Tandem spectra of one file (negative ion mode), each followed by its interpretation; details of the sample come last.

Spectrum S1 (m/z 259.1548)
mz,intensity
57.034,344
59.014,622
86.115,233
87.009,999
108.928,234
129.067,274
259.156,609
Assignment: Composition C13H23O5-; not identified further. Observed at 28.0 min. CE 30.
Assigned peaks: m/z 259.156 precursor | m/z 87.009 C3H3O3- (C10H20O2 lost) | m/z 59.014 C2H3O2- | m/z 57.034 C3H5O-

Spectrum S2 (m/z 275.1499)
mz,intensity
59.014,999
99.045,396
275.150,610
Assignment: Composition C13H23O6-; not identified further. Observed at 28.0 min. CE 30.
Assigned peaks: m/z 275.150 precursor | m/z 99.045 C5H7O2- (C8H16O4 lost) | m/z 59.014 C2H3O2-

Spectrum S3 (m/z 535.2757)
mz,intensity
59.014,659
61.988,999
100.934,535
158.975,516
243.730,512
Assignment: No confident match or formula. Observed at 28.0 min. CE 30.

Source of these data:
Sample origin: Caenorhabditis elegans
Mass spectrometer: Thermo Orbitrap ID-X Tribrid
Material: whole worms (day 1 adults)
Medium: NGM plates with OP50, 51 mM NaCl
Genotype: wild type
Method: negative mode lipidomics, C18
Time: day 1 adult
Sample: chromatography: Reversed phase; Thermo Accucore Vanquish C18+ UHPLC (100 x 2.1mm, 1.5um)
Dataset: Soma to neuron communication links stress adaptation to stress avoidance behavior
